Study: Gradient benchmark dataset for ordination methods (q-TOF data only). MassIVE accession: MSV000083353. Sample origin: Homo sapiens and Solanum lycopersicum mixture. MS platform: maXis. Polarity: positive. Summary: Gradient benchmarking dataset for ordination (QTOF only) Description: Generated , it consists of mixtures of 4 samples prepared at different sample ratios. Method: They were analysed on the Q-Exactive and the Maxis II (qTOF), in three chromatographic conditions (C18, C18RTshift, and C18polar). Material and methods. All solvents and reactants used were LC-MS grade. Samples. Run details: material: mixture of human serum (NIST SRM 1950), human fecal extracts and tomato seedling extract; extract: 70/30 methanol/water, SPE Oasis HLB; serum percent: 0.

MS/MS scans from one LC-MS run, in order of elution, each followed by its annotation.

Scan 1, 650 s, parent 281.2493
strong (>30%): 93.069 [C7H9+ (loss of C11H24O2)] 95.086 [C7H11+ (loss of C11H22O2)] 97.063 105.069 [C8H9+ (loss of C10H24O2)] 107.086 [C8H11+ (loss of C10H22O2)] 109.102 119.085 [C9H11+ (loss of C9H22O2)] 121.101 [C9H13+ (loss of C9H20O2)] 133.101 [C10H13+ (loss of C8H20O2)] 135.116 [C10H15+ (loss of C8H18O2)] 147.117 [C11H15+ (loss of C7H18O2)] 149.132 [C11H17+ (loss of C7H16O2)]
medium (5-30%): 81.071 [C6H9+] 91.053 [C7H7+ (loss of C11H26O2)] 97.101 [C7H13+ (loss of C11H20O2)] 123.116 [C9H15+ (loss of C9H18O2)] 161.133 175.147
-> Ion formula C18H33O2+; adduct and structure open. Class: Fatty Acyls.

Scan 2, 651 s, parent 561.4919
strong (>30%): 95.086 [C7H11+] 97.102 [C7H13+] 109.101 [C8H13+] 111.116 [C8H15+] 119.085 [C9H11+] 121.100 [C9H13+] 123.117 [C9H15+] 133.100 [C10H13+] 135.117 [C10H15+] 147.117 [C11H15+] 149.132 [C11H17+] 151.111 [C10H15O+] 161.132 [C12H17+] 163.148 [C12H19+] 175.148 [C13H19+] 245.225 [C18H29+] 263.236 [C18H31O+] 561.486 [C36H65O4+ (precursor)]
-> Ion formula C36H65O4+; adduct and structure open.

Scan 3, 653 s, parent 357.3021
strong (>30%): 93.070 [C7H9+] 95.086 [C7H11+] 107.086 [C8H11+] 109.102 [C8H13+] 121.101 [C9H13+] 135.117 [C10H15+] 149.132 [C11H17+] 247.242 [C18H31+ (loss of C3H10O4)] 265.252 [C18H33O+ (loss of C3H8O3)]
medium (5-30%): 91.053 97.101 [C7H13+] 111.080 [C7H11O+] 111.117 [C8H15+] 122.104 123.118 163.149 [C12H19+ (loss of C9H22O4)] 248.245 339.288 [C21H39O3+ (loss of H2O)]
-> [M+H]+ of MG 18:1, C21H40O4; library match, given at the level the spectrum supports.

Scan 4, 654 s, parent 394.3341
strong (>30%): 86.096 [C5H12N+] 132.102 [C6H14NO2+]
medium (5-30%): 79.055 [C6H7+] 93.069 [C7H9+] 95.086 [C7H11+] 107.086 [C8H11+] 109.101 [C8H13+] 121.100 [C9H13+] 133.104 161.131 [C12H17+] 175.148 [C13H19+]
weak (<5%): 81.071 123.119 147.114 151.146 154.131 163.145 339.226
-> Lipid FA 18:2 amide of leucine (C24H43NO3, [M+H]+), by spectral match. The chain is known only by its carbons and double bonds. Compound class: N-acyl amide.

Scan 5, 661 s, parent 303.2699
strong (>30%): 81.034 91.055 [C7H7+] 93.070 [C7H9+] 95.086 [C7H11+] 105.069 [C8H9+ (loss of C13H26O)] 107.085 [C8H11+ (loss of C13H24O)] 117.069 [C9H9+ (loss of C12H26O)] 119.086 [C9H11+ (loss of C12H24O)] 121.101 [C9H13+ (loss of C12H22O)] 131.084 133.100 [C10H13+ (loss of C11H22O)] 145.101 [C11H13+ (loss of C10H22O)]
medium (5-30%): 95.049 [C6H7O+] 109.102 [C8H13+ (loss of C13H22O)] 121.065 [C8H9O+ (loss of C13H26)] 135.117 [C10H15+ (loss of C11H20O)] 147.116 [C11H15+ (loss of C10H20O)] 159.117 [C12H15+ (loss of C9H20O)]
-> Ion formula C21H35O+; adduct and structure open.

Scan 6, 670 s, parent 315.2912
strong (>30%): 93.069 [C7H9+] 95.086 [C7H11+] 97.063 107.085 [C8H11+] 109.102 [C8H13+] 111.118 [C8H15+] 121.102 [C9H13+ (loss of C10H26O3)] 135.117 [C10H15+ (loss of C9H24O3)] 149.133 [C11H17+ (loss of C8H22O3)] 163.149 247.242 [C18H31+ (loss of CH8O3)] 265.254
medium (5-30%): 91.056 97.103 111.080 [C7H11O+] 125.096 [C8H13O+ (loss of C11H26O2)] 139.110 153.125
-> C19H39O3+; most likely C19H38O3 as [M+H]+. No structure assigned.

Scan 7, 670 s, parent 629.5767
strong (>30%): 247.241 [C18H31+] 265.251 [C18H33O+] 297.278 [C19H37O2+]
medium (5-30%): 95.087 121.101 [C9H13+] 125.095 [C8H13O+] 135.116 [C10H15+] 149.132 [C11H17+] 153.127 [C10H17O+] 163.148 [C12H19+] 167.142 [C11H19O+] 177.163 [C13H21+] 191.180 [C14H23+] 195.173 [C13H23O+] 213.184 [C13H25O2+] 248.244 266.254 298.282
-> Ion formula C38H77O6+; adduct and structure open. Class: Fatty Acyls.

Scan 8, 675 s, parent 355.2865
strong (>30%): 95.049 [C6H7O+] 113.060 [C6H9O2+]
medium (5-30%): 114.063 277.252 [C19H33O+ (loss of C2H6O3)] 278.256 295.263 [C19H35O2+ (loss of C2H4O2)]
weak (<5%): 91.053 93.072 95.085 96.053 105.071 107.086 109.066 119.085 121.100 127.076 133.101 296.265
-> C21H39O4+; most likely C21H38O4 as [M+H]+. No structure assigned.
Possible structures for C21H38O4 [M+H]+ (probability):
  Persenone B, CCCCCCCCCCCCCC=CC(=O)CC(O)COC(C)=O 0.38
  [(2R,3R,4R)-2-methyl-5-oxo-4-tetradecyloxolan-3-yl] acetate, CCCCCCCCCCCCCCC1C(=O)OC(C)C1OC(C)=O 0.04
  7-(2-hydroxytetradecyl)-2,6-dioxabicyclo[3.3.1]nonan-3-one, CCCCCCCCCCCCC(O)CC1CC2CC(CC(=O)O2)O1 0.03
  not listed 0.55

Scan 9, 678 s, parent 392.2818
strong (>30%): 136.039 [C7H6NO2+] 392.279 [C23H38NO4+ (precursor)]
medium (5-30%): 108.044 [C6H6NO+] 110.060 [C6H8NO+] 137.042 154.050 [C7H8NO3+] 374.267 [C23H36NO3+ (loss of H2O)]
weak (<5%): 95.086 [C7H11+] 109.102 138.056 164.034 220.099 234.112 239.235 248.126 262.142 348.289 375.271
-> Ion formula C23H38NO4+; adduct and structure open. Class: Benzene and substituted derivatives.

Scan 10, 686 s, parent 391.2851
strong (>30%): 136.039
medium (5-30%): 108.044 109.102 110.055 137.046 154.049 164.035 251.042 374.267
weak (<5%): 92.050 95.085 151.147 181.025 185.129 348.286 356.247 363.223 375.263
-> Unknown.

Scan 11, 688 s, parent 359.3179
strong (>30%): 95.086 [C7H11+] 109.101 [C8H13+] 123.116 [C9H15+]
medium (5-30%): 79.054 [C6H7+] 81.071 [C6H9+] 93.070 [C7H9+] 96.089 97.100 [C7H13+] 110.104 111.117 [C8H15+] 125.130 137.132 [C10H17+] 281.283 [C19H37O+ (loss of C2H6O3)]
weak (<5%): 83.089 99.079 103.038 107.084 263.270
-> C21H43O4+; most likely C21H42O4 as [M+H]+. No structure assigned.
Possible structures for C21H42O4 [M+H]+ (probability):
  CCCCCCCCCCCCCCCC(O)CC(O)COC(C)=O (in silico) 0.19
  methyl 3,8-dihydroxyicosanoate, CCCCCCCCCCCCC(O)CCCCC(O)CC(=O)OC 0.03
  not listed 0.78

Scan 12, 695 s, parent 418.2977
strong (>30%): 136.039 [C7H6NO2+] 152.034 [C7H6NO3+]
medium (5-30%): 108.044 [C6H6NO+] 134.023 [C7H4NO2+] 137.044 154.048 180.029 [C8H6NO4+] 204.063 218.080 [C12H12NO3+] 232.096 [C13H14NO3+ (loss of C12H26O)] 236.092 246.113 [C14H16NO3+ (loss of C11H24O)] 250.106 [C13H16NO4+ (loss of C12H24)] 260.128 [C15H18NO3+ (loss of C10H22O)] 264.123 [C14H18NO4+ (loss of C11H22)] 306.171 400.284 [C25H38NO3+ (loss of H2O)] 418.296 [C25H40NO4+ (precursor)]
-> Ion formula C25H40NO4+; adduct and structure open. Class: Benzene and substituted derivatives.

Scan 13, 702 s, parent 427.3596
strong (>30%): 165.091 [C10H13O2+]
medium (5-30%): 137.095 [C9H13O+] 149.096 [C10H13O+] 163.111 [C11H15O+] 166.094 175.111 [C12H15O+] 177.090 [C11H13O2+] 191.106 [C12H15O2+] 203.107 [C13H15O2+] 205.122 [C13H17O2+] 219.137 [C14H19O2+] 231.140
weak (<5%): 95.085 [C7H11+] 179.106 [C11H15O2+] 187.111 [C13H15O+] 189.089 201.126 203.140
-> Ion formula C29H47O2+; adduct and structure open. Class: Prenol lipids.
Possible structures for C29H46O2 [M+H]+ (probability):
  CC(C)=CCCC(C)=CCCC(C)CCCC1(C)CCc2c(C)c(O)c(C)c(C)c2O1 0.46
  not listed 0.54

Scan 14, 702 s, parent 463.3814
strong (>30%): 165.091 [C10H13O2+]
medium (5-30%): 149.096 [C10H13O+] 163.111 [C11H15O+] 166.094 175.111 [C12H15O+] 177.091 [C11H13O2+] 189.126 191.107 [C12H15O2+] 203.106 [C13H15O2+] 205.121 [C13H17O2+] 219.138 [C14H19O2+] 231.138 [C15H19O2+] 427.356 [C29H47O2+ (loss of 2 H2O)]
weak (<5%): 179.105 189.090 [C12H13O2+] 203.144 [C14H19O+] 217.120 428.361
-> C29H51O4+; most likely C29H50O4 as [M+H]+. No structure assigned. Class: Prenol lipids.
Possible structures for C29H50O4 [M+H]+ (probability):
  Cc1c(C)c2c(c(C)c1O)CCC(C)(CCCC(C)CCCC(C)(O)CCCC(C)(C)O)O2 0.22
  Cc1c(C)c2c(c(C)c1O)CCC(C)(CCCC(C)CC(O)CC(C)CCCC(C)(C)O)O2 0.05
  CC1=C(C)C(=O)C(CCC(C)(O)CCCC(C)CCCC(C)CCCC(C)CO)=C(C)C1=O 0.04
  not listed 0.69

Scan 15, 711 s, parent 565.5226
strong (>30%): 121.101 [C9H13+] 135.116 [C10H15+] 149.133 [C11H17+] 247.241 [C18H31+] 265.252 [C18H33O+]
medium (5-30%): 95.086 [C7H11+] 97.102 [C7H13+] 107.086 [C8H11+] 109.100 [C8H13+] 111.117 [C8H15+] 139.112 [C9H15O+] 153.128 [C10H17O+] 163.148 [C12H19+] 167.143 [C11H19O+] 177.164 [C13H21+] 191.180 [C14H23+] 248.245 266.256
-> Ion formula C36H69O4+; adduct and structure open.

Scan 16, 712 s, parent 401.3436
strong (>30%): 137.059 [C8H9O2+] 177.091 [C11H13O2+]
medium (5-30%): 138.064 163.075 [C10H11O2+] 191.106 [C12H15O2+]
weak (<5%): 109.065 [C7H9O+] 121.064 135.081 136.052 149.097 151.076 164.079 178.094 192.109
-> Ion formula C27H45O2+; adduct and structure open. Class: Prenol lipids.
Possible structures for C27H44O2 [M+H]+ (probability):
  CC(=CCCC1(C)CCc2cc(O)cc(C)c2O1)CCCC(C)CCCC(C)C 0.30
  not listed 0.70

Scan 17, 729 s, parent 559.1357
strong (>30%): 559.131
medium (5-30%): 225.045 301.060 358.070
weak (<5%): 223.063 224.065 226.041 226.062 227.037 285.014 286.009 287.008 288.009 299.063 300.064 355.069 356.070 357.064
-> Not annotated.

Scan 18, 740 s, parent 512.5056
strong (>30%): 256.264 [C16H34NO+] 283.262 [C18H35O2+] 512.506 [C32H66NO3+ (precursor)]
medium (5-30%): 257.266 274.274 [C16H36NO2+] 284.267
weak (<5%): 102.091 163.076 184.079 230.245 253.100 255.235 256.210 265.096 275.277 283.191 284.236 510.395
-> Ion formula C32H66NO3+; adduct and structure open.

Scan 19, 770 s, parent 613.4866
strong (>30%): 261.220 [C18H29O+] 335.258 [C21H35O3+] 613.482 [C39H65O5+ (precursor)]
medium (5-30%): 95.086 [C7H11+] 109.101 [C8H13+] 121.101 [C9H13+] 133.101 [C10H13+] 135.117 [C10H15+] 145.102 [C11H13+] 147.117 [C11H15+] 149.132 [C11H17+] 159.116 [C12H15+] 161.131 [C12H17+] 173.133 [C13H17+] 259.205 [C18H27O+] 337.275 521.436 [C36H57O2+ (loss of C3H8O3)] 595.473 [C39H63O4+ (loss of H2O)]
-> Ion formula C39H65O5+; adduct and structure open. Class: Glycerolipids.

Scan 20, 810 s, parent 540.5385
strong (>30%): 256.262 [C16H34NO+] 283.262 [C18H35O2+] 284.293 [C18H38NO+] 311.294 [C20H39O2+] 540.534 [C34H70NO3+ (precursor)]
medium (5-30%): 257.267 274.273 [C16H36NO2+] 285.300 302.304 [C18H40NO2+] 312.296 537.310 538.309
weak (<5%): 88.077 102.090 130.064 256.202 283.209 313.297
-> Ion formula C34H70NO3+; adduct and structure open.

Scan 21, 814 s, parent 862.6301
strong (>30%): 264.268 [C18H34N+] 520.509 [C34H66NO2+]
medium (5-30%): 252.269 [C17H34N+] 265.270 282.278 [C18H36NO+] 502.497 [C34H64NO+] 503.497 521.514
weak (<5%): 253.267 256.266 266.274 369.351 490.491 504.509 522.509 844.617 845.622 860.172
-> C46H88NO13+; most likely C46H87NO13 as [M+H]+. No structure assigned. Class: Sphingolipids.

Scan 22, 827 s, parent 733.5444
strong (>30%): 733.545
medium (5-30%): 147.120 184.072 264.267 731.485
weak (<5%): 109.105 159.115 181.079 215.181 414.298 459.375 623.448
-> Not annotated.

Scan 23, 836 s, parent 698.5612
strong (>30%): 262.252 [C18H32N+]
medium (5-30%): 263.256 280.263 [C18H34NO+] 518.493 [C34H64NO2+ (loss of C6H12O6)]
weak (<5%): 109.099 219.207 245.226 250.254 251.257 256.262 [C16H34NO+] 264.257 281.266 360.323 500.475 501.483 502.495 680.538 681.554
-> C40H76NO8+; most likely C40H75NO8 as [M+H]+. No structure assigned. Class: Sphingolipids.

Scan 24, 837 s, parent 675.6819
strong (>30%): 321.314 [C22H41O+] 338.342 [C22H44NO+]
medium (5-30%): 128.107 [C7H14NO+] 135.116 [C10H15+] 149.131 [C11H17+] 156.138 [C9H18NO+] 163.147 [C12H19+] 177.163 [C13H21+] 184.072 184.173 198.185 [C12H24NO+] 226.220 240.233 [C15H30NO+] 282.277 303.306 304.302 322.317 339.345
-> Ion formula C44H87N2O2+; adduct and structure open. Class: Fatty Acyls.

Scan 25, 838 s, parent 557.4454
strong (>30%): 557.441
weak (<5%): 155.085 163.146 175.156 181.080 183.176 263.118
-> Unknown.

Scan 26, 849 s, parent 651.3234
strong (>30%): 559.268 [C35H35N4O3+ (loss of C3H8O3)] 560.276 [C32H38N3O6+ (loss of C6H5N)] 619.289 [C37H39N4O5+ (loss of CH4O)]
medium (5-30%): 257.223 282.274 459.216 473.258 [C33H33N2O+ (loss of C5H10N2O5)] 480.487 503.242 560.226 561.284 [C35H37N4O3+ (loss of C3H6O3)] 578.287 [C37H40NO5+ (loss of CH3N3O)] 587.260 588.280 591.297 [C36H39N4O4+ (loss of C2H4O2)] 620.263 620.304 651.316 [C38H43N4O6+ (precursor)]
-> C38H43N4O6+; most likely C38H42N4O6 as [M+H]+. No structure assigned.

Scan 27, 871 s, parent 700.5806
strong (>30%): 264.269 [C18H34N+] 401.262
medium (5-30%): 109.098 125.020 137.054 239.235 252.267 [C17H34N+] 265.272 266.278 282.277 402.268 520.516 559.517 697.505 698.493
weak (<5%): 121.099 195.001 418.265
-> Level 3: HexCer 18:1;O2/16:0 | C40H77NO8 | [M+H]+. Double-bond positions are not determined.

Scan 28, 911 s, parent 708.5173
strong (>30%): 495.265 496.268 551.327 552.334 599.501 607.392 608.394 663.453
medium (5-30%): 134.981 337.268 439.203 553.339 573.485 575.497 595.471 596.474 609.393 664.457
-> No annotation.

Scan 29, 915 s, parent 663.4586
strong (>30%): 439.202 [C26H32O4P+] 495.265 [C30H40O4P+ (loss of C12H24)] 496.268 551.328 [C34H48O4P+ (loss of C8H16)]
medium (5-30%): 383.139 [C22H24O4P+] 440.207 552.332 607.390 [C38H56O4P+ (loss of C4H8)] 608.393 663.453 [C42H64O4P+ (precursor)]
weak (<5%): 327.076 [C18H16O4P+] 363.173 384.144 441.208 497.269 553.334 609.393
-> [M+H]+ of Tris(2,4-di-tert-butylphenyl)phosphate (C42H63O4P); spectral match. CC(C)(C)c1ccc(OP(=O)(Oc2ccc(C(C)(C)C)cc2C(C)(C)C)Oc2ccc(C(C)(C)C)cc2C(C)(C)C)c(C(C)(C)C)c1 No standard was run, so an isomer is possible. Belongs to Organic acids and derivatives > Organic phosphoric acids and derivatives. Co-elutes with 28, which gives this ion as a fragment: possibly formed in the source.

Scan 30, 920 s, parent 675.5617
strong (>30%): 357.278 [C24H37O2+]
medium (5-30%): 135.117 [C10H15+] 149.132 [C11H17+] 161.132 [C12H17+] 175.148 [C13H19+] 215.181 221.153 [C14H21O2+] 247.169 [C16H23O2+] 247.242 [C18H31+] 261.185 [C17H25O2+] 265.252 [C18H33O+] 275.200 [C18H27O2+] 283.262 [C18H35O2+] 311.272 [C23H35+] 321.254 339.267 [C24H35O+] 340.273 358.281
-> Ion formula C42H75O6+; adduct and structure open. Class: Steroids and steroid derivatives.
